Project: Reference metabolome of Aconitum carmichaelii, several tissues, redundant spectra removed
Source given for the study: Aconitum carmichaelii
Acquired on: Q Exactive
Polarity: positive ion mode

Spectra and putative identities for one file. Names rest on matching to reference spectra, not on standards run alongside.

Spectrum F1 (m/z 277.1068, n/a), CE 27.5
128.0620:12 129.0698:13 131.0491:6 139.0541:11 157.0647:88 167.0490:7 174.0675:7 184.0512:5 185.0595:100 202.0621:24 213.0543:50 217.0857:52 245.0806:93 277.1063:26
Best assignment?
Ion C15H17O5+, likely [M+H]+ of C15H16O5; structure open.
Candidates for C15H16O5 [M+H]+, with the chance of each: Nigrolineabiphenyl B, COc1cc(-c2cc(OC)c(O)c(OC)c2)ccc1O 0.42 | Garciosine A, COc1cc(-c2cc(O)c(OC)c(OC)c2)ccc1O 0.05 | none of these 0.53
Peak formulas, by exact mass: 128.0620 = C10H8+• | 129.0698 = C10H9+ | 131.0491 = C9H7O+ | 139.0541 = C11H7+ | 157.0647 = C11H9O+ | 167.0490 = C12H7O+ | 185.0595 = C12H9O2+ | 202.0621 = C12H10O3+• | 213.0543 = C13H9O3+ | 217.0857 = C13H13O3+ | 245.0806 = C14H13O4+ | 277.1063 = C15H17O5+ precursor

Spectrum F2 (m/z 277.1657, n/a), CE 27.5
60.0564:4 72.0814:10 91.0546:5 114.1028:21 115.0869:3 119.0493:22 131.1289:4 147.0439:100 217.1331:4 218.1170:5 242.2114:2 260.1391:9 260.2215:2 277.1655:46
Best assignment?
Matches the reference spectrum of Coumaroyl agmatine. Formula C14H20N4O2, ion [M+H]+, structure C(CCCN=C(N)N)NC(=O)C=Cc1ccc(O)cc1.
Peak formulas, by exact mass: 72.0814 = C4H10N+ | 91.0546 = C7H7+ benzyl/tropylium | 114.1028 = C5H12N3+ (piece *CCCCN=C(N)N) | 115.0869 = C5H11N2O+ | 119.0493 = C8H7O+ (piece *C=Cc1ccc(O)cc1) | 131.1289 = C5H15N4+ (piece *NCCCCN=C(N)N) | 147.0439 = C9H7O2+ coumaroyl acylium | 217.1331 = C13H17N2O+ | 218.1170 = C13H16NO2+ (piece *CCCCNC(=O)C=Cc1ccc(O)cc1) | 260.1391 = C14H18N3O2+ | 277.1655 = C14H21N4O2+ precursor

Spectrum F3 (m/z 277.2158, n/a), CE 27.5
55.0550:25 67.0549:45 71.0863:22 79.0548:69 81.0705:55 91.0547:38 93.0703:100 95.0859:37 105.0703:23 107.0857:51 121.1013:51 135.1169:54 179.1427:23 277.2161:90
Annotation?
The ion is C18H29O2+. Likely class: Fatty Acyls.
Peak formulas, by exact mass: 55.0550 = C4H7+ | 67.0549 = C5H7+ | 71.0863 = C5H11+ | 79.0548 = C6H7+ | 81.0705 = C6H9+ | 91.0547 = C7H7+ | 93.0703 = C7H9+ | 95.0859 = C7H11+ | 105.0703 = C8H9+ | 107.0857 = C8H11+ | 121.1013 = C9H13+ | 135.1169 = C10H15+ | 179.1427 = C12H19O+ | 277.2161 = C18H29O2+ precursor

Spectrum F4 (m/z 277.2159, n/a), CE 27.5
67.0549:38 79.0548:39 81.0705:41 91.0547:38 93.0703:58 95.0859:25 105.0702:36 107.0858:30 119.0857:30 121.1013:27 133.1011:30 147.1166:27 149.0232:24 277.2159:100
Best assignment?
The ion is C18H29O2+.
Peak formulas, by exact mass: 67.0549 = C5H7+ | 79.0548 = C6H7+ | 81.0705 = C6H9+ | 91.0547 = C7H7+ | 93.0703 = C7H9+ | 95.0859 = C7H11+ | 105.0702 = C8H9+ | 107.0858 = C8H11+ | 119.0857 = C9H11+ | 121.1013 = C9H13+ | 133.1011 = C10H13+ | 147.1166 = C11H15+ | 277.2159 = C18H29O2+ precursor

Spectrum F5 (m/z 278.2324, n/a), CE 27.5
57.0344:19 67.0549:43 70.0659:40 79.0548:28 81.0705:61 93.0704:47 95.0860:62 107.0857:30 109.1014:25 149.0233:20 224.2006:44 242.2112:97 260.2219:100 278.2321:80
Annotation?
Ion C14H32NO4+, likely [M+H]+ of C14H31NO4; structure open.
Peak formulas, by exact mass: 57.0344 = C3H5O+ | 67.0549 = C5H7+ | 70.0659 = C4H8N+ | 79.0548 = C6H7+ | 81.0705 = C6H9+ | 93.0704 = C7H9+ | 95.0860 = C7H11+ | 107.0857 = C8H11+ | 109.1014 = C8H13+ | 224.2006 = C14H26NO+ | 242.2112 = C14H28NO2+ | 260.2219 = C14H30NO3+ | 278.2321 = C14H32NO4+ precursor

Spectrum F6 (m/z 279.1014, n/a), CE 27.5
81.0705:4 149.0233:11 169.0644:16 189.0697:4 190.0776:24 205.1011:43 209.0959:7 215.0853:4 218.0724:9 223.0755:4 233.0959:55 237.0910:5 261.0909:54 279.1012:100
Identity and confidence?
Ion C18H15O3+, likely [M+H]+ of C18H14O3; structure open.
Candidates for C18H14O3 [M+H]+, with the chance of each: Dihydrotanshinone i, Cc1cccc2c3c(ccc12)C1=C(C(=O)C3=O)C(C)CO1 0.13 | none of these 0.87
Peak formulas, by exact mass: 81.0705 = C6H9+ | 149.0233 = C8H5O3+ | 169.0644 = C12H9O+ | 189.0697 = C15H9+ | 190.0776 = C15H10+• | 205.1011 = C16H13+ | 209.0959 = C15H13O+ | 215.0853 = C17H11+ | 218.0724 = C16H10O+• | 223.0755 = C15H11O2+ | 233.0959 = C17H13O+ | 237.0910 = C16H13O2+ | 261.0909 = C18H13O2+ | 279.1012 = C18H15O3+ precursor

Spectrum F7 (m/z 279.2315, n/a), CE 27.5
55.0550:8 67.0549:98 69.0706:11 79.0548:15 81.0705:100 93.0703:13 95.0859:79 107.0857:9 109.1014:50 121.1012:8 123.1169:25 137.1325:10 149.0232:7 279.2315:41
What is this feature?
The ion is C18H31O2+. Likely class: Fatty Acyls.
Peak formulas, by exact mass: 55.0550 = C4H7+ | 67.0549 = C5H7+ | 69.0706 = C5H9+ | 79.0548 = C6H7+ | 81.0705 = C6H9+ | 93.0703 = C7H9+ | 95.0859 = C7H11+ | 107.0857 = C8H11+ | 109.1014 = C8H13+ | 121.1012 = C9H13+ | 123.1169 = C9H15+ | 137.1325 = C10H17+ | 279.2315 = C18H31O2+ precursor

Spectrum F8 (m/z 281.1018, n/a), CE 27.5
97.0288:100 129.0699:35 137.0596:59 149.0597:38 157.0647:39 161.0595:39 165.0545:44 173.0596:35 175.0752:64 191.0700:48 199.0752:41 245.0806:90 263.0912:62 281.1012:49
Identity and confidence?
The ion is C14H17O6+.
Peak formulas, by exact mass: 97.0288 = C5H5O2+ | 129.0699 = C10H9+ | 137.0596 = C8H9O2+ | 149.0597 = C9H9O2+ | 157.0647 = C11H9O+ | 161.0595 = C10H9O2+ | 165.0545 = C9H9O3+ | 173.0596 = C11H9O2+ | 175.0752 = C11H11O2+ | 191.0700 = C11H11O3+ | 199.0752 = C13H11O2+ | 245.0806 = C14H13O4+ | 263.0912 = C14H15O5+ | 281.1012 = C14H17O6+ precursor
